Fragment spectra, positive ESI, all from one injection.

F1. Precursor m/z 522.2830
98.9843 = 28 H4O4P+,
165.1277 = 44 C11H17O+,
173.0214 = 13 C3H10O6P+,
191.1432 = 15 C13H19O+,
261.2218 = 25 C18H29O+,
289.2168 = 72 C19H29O2+,
307.2286 = 15,
332.2592 = 8 C21H34NO2+ (loss of C3H11O7P),
363.2534 = 26 C22H35O4+ (loss of C2H10NO5P),
443.2197 = 16 C22H36O7P+ (loss of C2H9NO2),
461.2298 = 28 C22H38O8P+ (loss of C2H7NO),
486.2615 = 10 C24H41NO7P+ (loss of 2 H2O),
504.2716 = 100 C24H43NO8P+ (loss of H2O),
522.2827 = 35 precursor
Result: Ion C24H45NO9P+, likely [M+H]+ of C24H44NO9P; structure open. Class: Glycerophospholipids. RT = 9.8 min

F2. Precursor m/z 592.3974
81.0697 = 10 C6H9+,
95.0852 = 6 C7H11+,
109.1002 = 4 C8H13+,
123.1163 = 7 C9H15+,
141.1274 = 20 C9H17O+,
280.2630 = 6 C18H34NO+,
451.3771 = 100 C28H51O4+ (loss of C2H8NO4P),
592.3952 = 12 precursor
Result: Lipid: PE 25:1 (C30H58NO8P, [M+H]+). RT = 16.3 min

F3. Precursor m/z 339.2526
81.0698 = 15 C6H9+,
93.0700 = 10 C7H9+,
95.0855 = 17 C7H11+,
99.0805 = 13 C6H11O+,
109.0646 = 20 C7H9O+,
121.0648 = 8 C8H9O+,
139.1114 = 7 C9H15O+,
149.1327 = 5 C11H17+ (loss of C9H18O4),
165.1274 = 42 C11H17O+ (loss of C9H18O3),
181.1584 = 13 C12H21O+ (loss of C8H14O3),
261.2217 = 20 C18H29O+ (loss of C2H6O3),
289.2166 = 83 C19H29O2+ (loss of CH6O2),
307.2269 = 34 C19H31O3+ (loss of CH4O),
321.2430 = 100 C20H33O3+ (loss of H2O)
Result: Ion C20H35O4+, likely [M+H]+ of C20H34O4; structure open. RT = 14.3 min

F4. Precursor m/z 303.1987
67.0541 = 8 C5H7+,
81.0696 = 22 C6H9+,
95.0855 = 28 C7H11+,
97.1013 = 4,
107.0855 = 8 C8H11+ (loss of C8H20O3S),
109.1012 = 12 C8H13+ (loss of C8H18O3S),
121.1012 = 8 C9H13+ (loss of C7H18O3S),
123.1169 = 3,
133.1017 = 3,
147.1165 = 3,
189.1637 = 7 C14H21+ (loss of C2H10O3S),
271.1727 = 100 C15H27O2S+ (loss of CH4O),
287.2045 = 9,
303.1992 = 16 precursor
Result: Level 4: C16H31O3S+. RT = 11.2 min

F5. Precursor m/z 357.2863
70.0648 = 19 C4H8N+,
95.0852 = 5 C7H11+,
112.0870 = 8 C5H10N3+,
116.0706 = 22 C5H10NO2+,
158.0927 = 21 C6H12N3O2+ (loss of C12H25NO),
357.2866 = 100 precursor
Result: Ion C18H37N4O3+, likely [M+H]+ of C18H36N4O3; structure open. RT = 10.2 min

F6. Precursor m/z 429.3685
70.0648 = 15 C4H8N+,
88.0764 = 4 C4H10NO+,
112.0758 = 6 C6H10NO+,
116.0706 = 46 C5H10NO2+,
158.0813 = 10 C7H12NO3+,
429.3683 = 100 precursor
Result: Ion C24H49N2O4+, likely [M+H]+ of C24H48N2O4; structure open. RT = 11.7 min.
Ranked candidates for C24H48N2O4 [M+H]+: 13% CCCCCCCCCCCCCCCCC(O)CC(=O)NC(CCCN)C(=O)O (in silico); 3% CCCCCCCCCCCCCCCCOC(=O)CN(C)CCN(C)CC(=O)O; 84% other

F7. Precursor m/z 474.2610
91.0542 = 64 C7H7+,
95.0852 = 4 C7H11+,
105.0700 = 16 C8H9+,
117.0700 = 11 C9H9+,
119.0852 = 5 C9H11+,
131.0858 = 21 C10H11+,
145.1016 = 5 C11H13+,
155.0105 = 5 C3H8O5P+,
216.0630 = 5 C5H15NO6P+,
302.2484 = 18 C20H32NO+ (loss of C3H9O6P),
333.2428 = 100 C21H33O3+ (loss of C2H8NO4P),
413.2089 = 10 C21H34O6P+ (loss of C2H7NO),
456.2511 = 21 C23H39NO6P+ (loss of H2O),
474.2614 = 61 precursor
Result: Fragments are those of a lysophosphatidylethanolamine. Mass fits LPE 18:4, C23H40NO7P, as [M+H]+. RT = 11.4 min

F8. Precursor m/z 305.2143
69.0695 = 8 C5H9+,
81.0698 = 14 C6H9+,
83.0853 = 12 C6H11+,
95.0853 = 17 C7H11+,
97.1011 = 7 C7H13+,
109.1014 = 8 C8H13+ (loss of C8H20O3S),
119.0857 = 3,
121.1009 = 6 C9H13+ (loss of C7H20O3S),
133.1011 = 2,
189.1641 = 2,
271.1724 = 30 C15H27O2S+ (loss of CH6O),
287.2037 = 100 C16H31O2S+ (loss of H2O),
305.2155 = 3 precursor
Result: Ion C16H33O3S+, likely [M+H]+ of C16H32O3S; structure open. RT = 11.1 min

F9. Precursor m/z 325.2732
69.0693 = 5 C5H9+,
83.0854 = 10 C6H11+,
95.0854 = 12 C7H11+,
97.1008 = 7 C7H13+,
109.1011 = 5 C8H13+,
135.1165 = 4 C10H15+ (loss of C10H22O3),
325.2735 = 100 precursor
Result: The ion is C20H37O3+. RT = 12.2 min

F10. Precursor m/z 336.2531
94.0649 = 16 C6H8N+,
136.0757 = 3,
178.1229 = 4,
220.1694 = 100 C14H22NO+ (loss of C6H12O2),
304.2275 = 6 C19H30NO2+ (loss of CH4O),
336.2534 = 66 precursor
Result: Ion C20H34NO3+, likely [M+H]+ of C20H33NO3; structure open. RT = 14.5 min

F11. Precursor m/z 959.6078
155.0102 = 2,
216.0633 = 4 C5H15NO6P+,
265.2530 = 2,
308.2948 = 5 C20H38NO+,
339.2895 = 70 C21H39O3+,
340.2929 = 15,
419.2558 = 3,
462.2978 = 5 C23H45NO6P+,
480.3082 = 100 C23H47NO7P+,
481.3116 = 25,
959.6075 = 13 precursor
Result: The ion is C46H93N2O14P2+. Class: Glycerophospholipids. RT = 13.0 min

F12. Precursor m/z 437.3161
130.0650 = 100 C9H8N+,
186.1277 = 96 C13H16N+,
286.1799 = 17 C18H24NO2+ (loss of C10H17N),
437.3160 = 3 precursor
Result: The ion is C28H41N2O2+. RT = 16.7 min

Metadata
Source: Vibrio
Acquired on: impact II
Preparation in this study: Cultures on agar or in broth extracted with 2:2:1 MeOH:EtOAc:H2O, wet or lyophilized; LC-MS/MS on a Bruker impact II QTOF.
Strain: Ps1-H3
Extract: Lyophilized
Medium: agar
Study: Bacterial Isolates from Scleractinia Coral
